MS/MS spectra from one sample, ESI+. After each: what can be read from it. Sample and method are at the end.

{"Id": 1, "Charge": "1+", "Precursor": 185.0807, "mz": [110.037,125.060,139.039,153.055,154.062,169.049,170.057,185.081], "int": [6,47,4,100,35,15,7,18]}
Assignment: Level 2: 3,4,5-Trimethoxyphenol | C9H12O4 | [M+H]+ | COc1cc(O)cc(OC)c1OC. (Phenols). Eluted at 1.9 min.
Fragment ions: 125.060 C7H9O2+ loss of C2H4O2; 139.039 C7H7O3+ loss of C2H6O; 153.055 C8H9O3+ loss of CH4O; 154.062 C8H10O3+•; 185.081 precursor

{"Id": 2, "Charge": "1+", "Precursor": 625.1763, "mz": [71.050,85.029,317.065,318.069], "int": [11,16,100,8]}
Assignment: isorhamnetin-3-O-rutinoside, C28H32O16, [M+H]+, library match (level 2). SMILES COc1cc(-c2oc3cc(O)cc(O)c3c(=O)c2OC2OC(COC3OC(C)C(O)C(O)C3O)C(O)C(O)C2O)ccc1O Isomers are not excluded. Belongs to Phenylpropanoids and polyketides > Flavonoids. Eluted at 2.1 min.
Fragment ions: 71.050 C4H7O+; 85.029 C4H5O2+; 317.065 C16H13O7+

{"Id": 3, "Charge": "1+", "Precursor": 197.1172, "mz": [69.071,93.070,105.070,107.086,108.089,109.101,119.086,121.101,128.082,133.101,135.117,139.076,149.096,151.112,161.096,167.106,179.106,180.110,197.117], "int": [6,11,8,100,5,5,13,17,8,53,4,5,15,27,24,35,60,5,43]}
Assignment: C11H16O3, [M+H]+: Loliolide or an isomer (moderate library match). C12=CC(=O)OC1(C)CC(O)CC2(C)C. (Organoheterocyclic compounds / Benzofurans). Eluted at 2.2 min.
Fragment ions: 93.070 C7H9+; 105.070 C8H9+ loss of C3H8O3; 107.086 C8H11+ loss of C3H6O3; 109.101 C8H13+ loss of C3H4O3; 119.086 C9H11+ loss of C2H6O3; 151.112 C10H15O+ loss of CH2O2; 161.096 C11H13O+ loss of 2 H2O; 179.106 C11H15O2+ loss of H2O; 197.117 precursor

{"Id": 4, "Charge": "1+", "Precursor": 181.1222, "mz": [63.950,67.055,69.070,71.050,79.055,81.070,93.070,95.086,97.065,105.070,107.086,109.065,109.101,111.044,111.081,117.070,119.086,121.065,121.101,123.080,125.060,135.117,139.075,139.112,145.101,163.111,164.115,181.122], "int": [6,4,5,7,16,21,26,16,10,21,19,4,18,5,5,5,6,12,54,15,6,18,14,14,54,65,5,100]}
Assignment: Formula C11H16O2, ion [M+H]+. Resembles Dihydroactinidiolide (CC1(C)CCCC2(C)OC(=O)C=C12) but not peak for peak; possibly an isomer. Belongs to Organoheterocyclic compounds / Benzofurans. Eluted at 3.1 min.
Fragment ions: 67.055 C5H7+; 69.070 C5H9+; 79.055 C6H7+; 81.070 C6H9+; 93.070 C7H9+ loss of C4H8O2; 95.086 C7H11+ loss of C4H6O2; 97.065 C6H9O+ loss of C5H8O; 105.070 C8H9+ loss of C3H8O2; 107.086 C8H11+ loss of C3H6O2; 109.101 C8H13+ loss of C3H4O2; 111.044 C6H7O2+ loss of C5H10; 119.086 C9H11+ loss of C2H6O2; 121.065 C8H9O+ loss of C3H8O; 123.080 C8H11O+ loss of C3H6O; 125.060 C7H9O2+ loss of C4H8; 139.075 C8H11O2+ loss of C3H6; 145.101 C11H13+ loss of 2 H2O; 163.111 C11H15O+ loss of H2O; 181.122 precursor

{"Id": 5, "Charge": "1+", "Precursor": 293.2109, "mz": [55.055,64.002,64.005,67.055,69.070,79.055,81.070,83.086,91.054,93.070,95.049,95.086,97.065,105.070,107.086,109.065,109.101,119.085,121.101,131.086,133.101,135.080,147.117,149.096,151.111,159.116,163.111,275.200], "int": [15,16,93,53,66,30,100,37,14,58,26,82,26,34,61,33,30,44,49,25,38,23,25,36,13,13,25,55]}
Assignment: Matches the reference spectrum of FA 18:2;O3: C18H32O5, ion [M+H-2H2O]+. Class: fatty acid. Eluted at 3.4 min.
Fragment ions: 55.055 C4H7+; 67.055 C5H7+; 69.070 C5H9+; 79.055 C6H7+; 81.070 C6H9+; 83.086 C6H11+; 91.054 C7H7+; 93.070 C7H9+; 95.049 C6H7O+; 95.086 C7H11+; 97.065 C6H9O+; 105.070 C8H9+; 107.086 C8H11+; 109.065 C7H9O+; 109.101 C8H13+; 119.085 C9H11+; 131.086 C10H11+; 135.080 C9H11O+; 147.117 C11H15+; 149.096 C10H13O+; 151.111 C10H15O+; 159.116 C12H15+; 163.111 C11H15O+

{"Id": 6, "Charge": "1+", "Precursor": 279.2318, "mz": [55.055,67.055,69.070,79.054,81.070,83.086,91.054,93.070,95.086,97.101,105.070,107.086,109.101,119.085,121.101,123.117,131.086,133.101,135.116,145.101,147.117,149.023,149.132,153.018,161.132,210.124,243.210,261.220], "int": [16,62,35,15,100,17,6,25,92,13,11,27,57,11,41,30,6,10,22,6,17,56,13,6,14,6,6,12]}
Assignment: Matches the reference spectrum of FA 18:2;O: C18H32O3, ion [M+H-H2O]+. (fatty acid). Eluted at 3.5 min.
Fragment ions: 55.055 C4H7+; 67.055 C5H7+; 69.070 C5H9+; 79.054 C6H7+; 81.070 C6H9+; 83.086 C6H11+; 91.054 C7H7+; 93.070 C7H9+; 95.086 C7H11+; 97.101 C7H13+; 105.070 C8H9+; 107.086 C8H11+; 109.101 C8H13+; 119.085 C9H11+; 123.117 C9H15+; 131.086 C10H11+; 145.101 C11H13+; 147.117 C11H15+; 149.132 C11H17+

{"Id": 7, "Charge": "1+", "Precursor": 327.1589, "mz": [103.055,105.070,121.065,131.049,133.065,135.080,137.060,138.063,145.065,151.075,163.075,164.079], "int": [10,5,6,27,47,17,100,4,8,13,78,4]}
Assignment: Level 2: Secoisolariciresinol | C20H26O6 | [M+H-2H2O]+ | COc1cc(CC(CO)C(CO)Cc2ccc(O)c(OC)c2)ccc1O. Class: Dibenzylbutane lignans. Eluted at 3.6 min.
Fragment ions: 103.055 C8H7+; 105.070 C8H9+; 121.065 C8H9O+; 131.049 C9H7O+; 133.065 C9H9O+; 135.080 C9H11O+; 137.060 C8H9O2+; 145.065 C10H9O+; 151.075 C9H11O2+; 163.075 C10H11O2+

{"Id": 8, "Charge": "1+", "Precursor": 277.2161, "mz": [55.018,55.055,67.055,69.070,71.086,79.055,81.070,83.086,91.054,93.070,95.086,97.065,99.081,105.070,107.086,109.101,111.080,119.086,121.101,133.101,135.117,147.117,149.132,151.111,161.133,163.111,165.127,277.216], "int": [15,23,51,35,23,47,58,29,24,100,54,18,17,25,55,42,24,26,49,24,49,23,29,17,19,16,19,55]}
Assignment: Lipid FA 18:3;O (C18H30O3, [M+H-H2O]+), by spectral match. The places of the oxygens and of any double bond are not determined. Belongs to fatty acid. Eluted at 3.6 min.
Fragment ions: 55.018 C3H3O+; 55.055 C4H7+; 67.055 C5H7+; 69.070 C5H9+; 71.086 C5H11+; 79.055 C6H7+; 81.070 C6H9+; 83.086 C6H11+; 91.054 C7H7+; 93.070 C7H9+; 95.086 C7H11+; 97.065 C6H9O+; 99.081 C6H11O+; 105.070 C8H9+; 107.086 C8H11+; 109.101 C8H13+; 111.080 C7H11O+; 119.086 C9H11+; 147.117 C11H15+; 149.132 C11H17+; 151.111 C10H15O+; 161.133 C12H17+; 163.111 C11H15O+; 165.127 C11H17O+; 277.216 precursor

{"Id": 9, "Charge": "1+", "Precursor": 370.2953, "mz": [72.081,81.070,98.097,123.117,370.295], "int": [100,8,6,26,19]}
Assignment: C21H39NO4, seen as [M+H]+. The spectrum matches Methyl 1,2,2,6,6-pentamethyl-4-piperidinyl sebacate, COC(=O)CCCCCCCCC(=O)OC1CC(C)(C)N(C)C(C)(C)C1 (MSI level 2). Eluted at 3.6 min.
Fragment ions: 72.081 C4H10N+; 81.070 C6H9+; 98.097 C6H12N+; 123.117 C9H15+; 370.295 precursor

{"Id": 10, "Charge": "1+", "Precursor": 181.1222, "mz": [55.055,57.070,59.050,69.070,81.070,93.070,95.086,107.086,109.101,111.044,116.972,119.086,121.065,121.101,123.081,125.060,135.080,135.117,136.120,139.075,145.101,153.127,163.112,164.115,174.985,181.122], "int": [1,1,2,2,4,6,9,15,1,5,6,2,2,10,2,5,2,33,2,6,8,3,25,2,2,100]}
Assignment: Level 2: Dihydroactinidiolide | C11H16O2 | [M+H]+ | CC1(C)CCCC2(C)OC(=O)C=C12. Belongs to Organoheterocyclic compounds / Benzofurans. Eluted at 3.9 min.
Fragment ions: 55.055 C4H7+; 57.070 C4H9+; 59.050 C3H7O+; 69.070 C5H9+; 81.070 C6H9+; 93.070 C7H9+ loss of C4H8O2; 95.086 C7H11+ loss of C4H6O2; 107.086 C8H11+ loss of C3H6O2; 109.101 C8H13+ loss of C3H4O2; 111.044 C6H7O2+ loss of C5H10; 119.086 C9H11+ loss of C2H6O2; 121.065 C8H9O+ loss of C3H8O; 123.081 C8H11O+ loss of C3H6O; 125.060 C7H9O2+ loss of C4H8; 139.075 C8H11O2+ loss of C3H6; 145.101 C11H13+ loss of 2 H2O; 153.127 C10H17O+ loss of CO; 163.112 C11H15O+ loss of H2O; 181.122 precursor

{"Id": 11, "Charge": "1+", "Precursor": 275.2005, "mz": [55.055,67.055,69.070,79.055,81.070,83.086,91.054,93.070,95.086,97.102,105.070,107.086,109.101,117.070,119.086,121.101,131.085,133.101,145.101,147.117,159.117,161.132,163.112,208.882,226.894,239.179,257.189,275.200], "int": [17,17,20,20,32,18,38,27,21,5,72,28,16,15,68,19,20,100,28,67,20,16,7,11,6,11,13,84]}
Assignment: Lipid FA 18:4;O (C18H28O3, [M+H-H2O]+), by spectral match. Only the carbons, unsaturation and extra oxygens of the chain are known. Compound class: fatty acid. Eluted at 4.0 min.
Fragment ions: 55.055 C4H7+; 67.055 C5H7+; 69.070 C5H9+; 79.055 C6H7+; 81.070 C6H9+; 83.086 C6H11+; 91.054 C7H7+; 93.070 C7H9+; 95.086 C7H11+; 97.102 C7H13+; 105.070 C8H9+; 107.086 C8H11+; 109.101 C8H13+; 117.070 C9H9+; 119.086 C9H11+; 131.085 C10H11+; 145.101 C11H13+; 147.117 C11H15+; 159.117 C12H15+; 161.132 C12H17+; 163.112 C11H15O+; 257.189 C18H25O+ loss of H2O; 275.200 precursor

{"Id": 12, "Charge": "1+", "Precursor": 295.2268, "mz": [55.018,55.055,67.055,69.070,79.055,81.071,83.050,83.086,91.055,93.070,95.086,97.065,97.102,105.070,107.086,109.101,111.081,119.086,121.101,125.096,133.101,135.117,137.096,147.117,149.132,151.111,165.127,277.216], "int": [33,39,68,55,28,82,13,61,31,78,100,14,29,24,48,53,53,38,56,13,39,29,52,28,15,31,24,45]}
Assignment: [M+H]+ of FA 18:3;O, C18H30O3; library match, given at the level the spectrum supports. Class: fatty acid. Eluted at 4.6 min.
Fragment ions: 55.055 C4H7+; 67.055 C5H7+; 69.070 C5H9+; 79.055 C6H7+; 81.071 C6H9+; 83.050 C5H7O+; 83.086 C6H11+; 91.055 C7H7+; 93.070 C7H9+; 95.086 C7H11+; 97.065 C6H9O+; 97.102 C7H13+; 105.070 C8H9+; 107.086 C8H11+; 109.101 C8H13+; 119.086 C9H11+; 125.096 C8H13O+; 137.096 C9H13O+; 147.117 C11H15+; 149.132 C11H17+; 151.111 C10H15O+; 165.127 C11H17O+; 277.216 C18H29O2+ loss of H2O

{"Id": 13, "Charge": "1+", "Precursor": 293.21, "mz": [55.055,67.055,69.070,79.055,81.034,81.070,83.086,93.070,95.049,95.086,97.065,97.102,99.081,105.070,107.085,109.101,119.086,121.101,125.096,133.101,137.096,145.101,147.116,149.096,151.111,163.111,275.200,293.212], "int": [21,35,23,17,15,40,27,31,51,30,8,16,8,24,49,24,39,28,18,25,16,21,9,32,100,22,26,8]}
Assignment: C18H30O4, seen as [M+H-H2O]+: FA 18:3;O2. The places of the oxygens and of any double bond are not determined. Belongs to fatty acid. Eluted at 4.6 min.
Fragment ions: 55.055 C4H7+; 67.055 C5H7+; 69.070 C5H9+; 79.055 C6H7+; 81.034 C5H5O+; 81.070 C6H9+; 83.086 C6H11+; 93.070 C7H9+; 95.049 C6H7O+; 95.086 C7H11+; 97.065 C6H9O+; 97.102 C7H13+; 105.070 C8H9+; 107.085 C8H11+; 109.101 C8H13+; 119.086 C9H11+; 125.096 C8H13O+; 137.096 C9H13O+; 145.101 C11H13+; 147.116 C11H15+; 149.096 C10H13O+; 151.111 C10H15O+; 163.111 C11H15O+; 293.212 precursor

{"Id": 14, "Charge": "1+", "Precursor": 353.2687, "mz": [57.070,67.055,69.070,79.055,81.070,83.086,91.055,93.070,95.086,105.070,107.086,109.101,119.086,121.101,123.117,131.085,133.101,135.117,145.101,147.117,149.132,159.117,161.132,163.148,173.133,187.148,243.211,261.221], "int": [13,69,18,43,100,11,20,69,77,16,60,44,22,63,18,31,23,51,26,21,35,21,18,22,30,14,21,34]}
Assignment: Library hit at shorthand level: MG 18:3 | C21H36O4 | [M+H]+. Double-bond position and branching are not determined. (monoacylglycerol). Eluted at 4.6 min.
Fragment ions: 57.070 C4H9+; 67.055 C5H7+; 69.070 C5H9+; 79.055 C6H7+; 81.070 C6H9+; 83.086 C6H11+; 91.055 C7H7+; 93.070 C7H9+; 95.086 C7H11+; 105.070 C8H9+; 107.086 C8H11+; 109.101 C8H13+; 119.086 C9H11+; 123.117 C9H15+; 131.085 C10H11+; 145.101 C11H13+; 147.117 C11H15+; 149.132 C11H17+; 159.117 C12H15+; 161.132 C12H17+; 163.148 C12H19+; 173.133 C13H17+; 187.148 C14H19+; 243.211 C18H27+; 261.221 C18H29O+ loss of C3H8O3

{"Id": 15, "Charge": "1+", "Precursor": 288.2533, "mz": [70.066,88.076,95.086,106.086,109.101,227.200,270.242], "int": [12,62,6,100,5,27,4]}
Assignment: Level 2: Lauryl diethanolamide | C16H33NO3 | [M+H]+ | CCCCCCCCCCCC(=O)N(CCO)CCO The spectrum does not place double bonds or branches. Compound class: Lipids and lipid-like molecules / Fatty Acyls. Eluted at 5.0 min.
Fragment ions: 70.066 C4H8N+; 88.076 C4H10NO+; 95.086 C7H11+; 106.086 C4H12NO2+; 109.101 C8H13+; 227.200 C14H27O2+ loss of C2H7NO

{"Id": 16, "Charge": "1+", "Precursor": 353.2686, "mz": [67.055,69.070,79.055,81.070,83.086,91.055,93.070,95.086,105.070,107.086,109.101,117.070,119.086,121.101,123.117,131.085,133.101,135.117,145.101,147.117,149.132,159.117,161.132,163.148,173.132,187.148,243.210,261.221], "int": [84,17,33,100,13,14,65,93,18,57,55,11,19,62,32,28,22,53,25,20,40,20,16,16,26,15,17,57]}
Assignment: [M+H]+ of MG 18:3, C21H36O4; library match, given at the level the spectrum supports. Class: monoacylglycerol. Eluted at 5.2 min.
Fragment ions: 67.055 C5H7+; 69.070 C5H9+; 79.055 C6H7+; 81.070 C6H9+; 83.086 C6H11+; 91.055 C7H7+; 93.070 C7H9+; 95.086 C7H11+; 105.070 C8H9+; 107.086 C8H11+; 109.101 C8H13+; 117.070 C9H9+; 119.086 C9H11+; 123.117 C9H15+; 131.085 C10H11+; 145.101 C11H13+; 147.117 C11H15+; 149.132 C11H17+; 159.117 C12H15+; 161.132 C12H17+; 163.148 C12H19+; 173.132 C13H17+; 187.148 C14H19+; 243.210 C18H27+; 261.221 C18H29O+ loss of C3H8O3

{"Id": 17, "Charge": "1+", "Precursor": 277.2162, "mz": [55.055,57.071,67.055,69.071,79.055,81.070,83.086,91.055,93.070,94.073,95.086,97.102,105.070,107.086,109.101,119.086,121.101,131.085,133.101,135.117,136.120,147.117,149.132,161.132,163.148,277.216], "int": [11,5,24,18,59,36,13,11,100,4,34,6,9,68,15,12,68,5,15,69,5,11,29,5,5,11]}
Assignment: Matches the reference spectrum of FA 18:3;O: C18H30O3, ion [M+H-H2O]+. Compound class: fatty acid. Eluted at 5.3 min.
Fragment ions: 55.055 C4H7+; 57.071 C4H9+; 67.055 C5H7+; 69.071 C5H9+; 79.055 C6H7+; 81.070 C6H9+; 83.086 C6H11+; 91.055 C7H7+; 93.070 C7H9+; 95.086 C7H11+; 97.102 C7H13+; 105.070 C8H9+; 107.086 C8H11+; 109.101 C8H13+; 119.086 C9H11+; 131.085 C10H11+; 147.117 C11H15+; 149.132 C11H17+; 161.132 C12H17+; 163.148 C12H19+; 277.216 precursor

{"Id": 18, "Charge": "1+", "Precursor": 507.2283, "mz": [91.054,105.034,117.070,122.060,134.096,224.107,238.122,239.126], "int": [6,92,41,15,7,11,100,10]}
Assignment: Putatively Asperphenamate (C32H30N2O4, [M+H]+): O=C(NC(COC(=O)C(Cc1ccccc1)NC(=O)c1ccccc1)Cc1ccccc1)c1ccccc1. (Organic acids and derivatives > Carboxylic acids and derivatives). Eluted at 5.4 min.
Fragment ions: 105.034 C7H5O+ benzoyl; 117.070 C9H9+; 122.060 C7H8NO+; 134.096 C9H12N+; 224.107 C15H14NO+; 238.122 C16H16NO+

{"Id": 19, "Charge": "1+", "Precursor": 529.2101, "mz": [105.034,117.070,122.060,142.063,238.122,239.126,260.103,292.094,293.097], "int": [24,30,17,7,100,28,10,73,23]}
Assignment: Formula C32H30N2O4, ion [M+Na]+. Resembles Asperphenamate (c1ccccc1C(=O)NC(COC(=O)C(Cc1ccccc1)NC(=O)c1ccccc1)Cc1ccccc1) but not peak for peak; possibly an isomer. Class: Organic acids and derivatives / Carboxylic acids and derivatives. Eluted at 5.4 min.
Fragment ions: 105.034 C7H5O+; 117.070 C9H9+; 122.060 C7H8NO+; 238.122 C16H16NO+; 292.094 C16H15NNaO3+

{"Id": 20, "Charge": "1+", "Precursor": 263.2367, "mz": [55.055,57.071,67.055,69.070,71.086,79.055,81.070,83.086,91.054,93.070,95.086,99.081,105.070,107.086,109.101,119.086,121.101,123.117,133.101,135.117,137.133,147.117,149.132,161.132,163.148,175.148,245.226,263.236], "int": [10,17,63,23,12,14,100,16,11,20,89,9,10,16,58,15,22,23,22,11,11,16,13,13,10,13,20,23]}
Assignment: Lipid FA 18:2 (C18H32O2, [M+H-H2O]+), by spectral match. Double-bond position and branching are not determined. Belongs to fatty acid. Eluted at 5.5 min.
Fragment ions: 55.055 C4H7+; 57.071 C4H9+; 67.055 C5H7+; 69.070 C5H9+; 71.086 C5H11+; 79.055 C6H7+; 81.070 C6H9+; 83.086 C6H11+; 91.054 C7H7+; 93.070 C7H9+; 95.086 C7H11+; 99.081 C6H11O+; 105.070 C8H9+; 107.086 C8H11+; 109.101 C8H13+; 119.086 C9H11+; 123.117 C9H15+; 137.133 C10H17+; 147.117 C11H15+; 149.132 C11H17+; 161.132 C12H17+; 175.148 C13H19+ loss of C5H12O; 263.236 precursor

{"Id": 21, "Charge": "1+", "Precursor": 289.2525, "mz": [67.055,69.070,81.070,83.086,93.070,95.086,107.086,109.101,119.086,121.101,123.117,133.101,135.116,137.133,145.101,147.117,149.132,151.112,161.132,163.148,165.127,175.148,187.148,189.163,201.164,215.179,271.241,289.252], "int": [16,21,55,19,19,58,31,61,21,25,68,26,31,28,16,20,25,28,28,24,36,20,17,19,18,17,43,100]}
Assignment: C20H34O2, seen as [M+H-H2O]+: FA 20:3. Compound class: fatty acid. Eluted at 5.5 min.
Fragment ions: 67.055 C5H7+; 69.070 C5H9+; 81.070 C6H9+; 83.086 C6H11+; 93.070 C7H9+; 95.086 C7H11+; 107.086 C8H11+; 109.101 C8H13+; 119.086 C9H11+; 123.117 C9H15+; 137.133 C10H17+; 145.101 C11H13+; 147.117 C11H15+; 149.132 C11H17+; 161.132 C12H17+; 163.148 C12H19+; 175.148 C13H19+; 187.148 C14H19+; 189.163 C14H21+; 201.164 C15H21+ loss of C5H12O; 215.179 C16H23+ loss of C4H10O; 271.241 C20H31+ loss of H2O; 289.252 precursor

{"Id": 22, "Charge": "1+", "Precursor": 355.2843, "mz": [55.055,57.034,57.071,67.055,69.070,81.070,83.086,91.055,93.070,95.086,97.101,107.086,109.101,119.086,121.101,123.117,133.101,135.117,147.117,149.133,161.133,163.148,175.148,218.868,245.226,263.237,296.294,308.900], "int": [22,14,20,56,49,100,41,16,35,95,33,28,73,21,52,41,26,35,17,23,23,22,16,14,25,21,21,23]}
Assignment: Level 3: C21H38O4 | [M+H]+ | MG 18:2 or isomer. The chain is known only by its carbons and double bonds. Compound class: monoacylglycerol. Eluted at 5.7 min.
Fragment ions: 81.070 C6H9+; 83.086 C6H11+; 91.055 C7H7+; 93.070 C7H9+; 95.086 C7H11+; 97.101 C7H13+; 107.086 C8H11+; 109.101 C8H13+; 119.086 C9H11+; 123.117 C9H15+; 147.117 C11H15+; 149.133 C11H17+; 161.133 C12H17+; 163.148 C12H19+; 175.148 C13H19+; 245.226 C18H29+; 263.237 C18H31O+ loss of C3H8O3

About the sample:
Source: Euphorbiaceae
MS platform: Q-Exactive Plus
Preparation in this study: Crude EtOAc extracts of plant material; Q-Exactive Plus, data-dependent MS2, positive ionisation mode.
Setting: New Caledonia
Extract: ethyl acetate
Material: plant crude extract
Method: Q-Exactive Plus, ddMS2, positive mode
Project: New Caledonian Euphorbiaceae part1
Tags: euphorbiaceae, new-caledonia
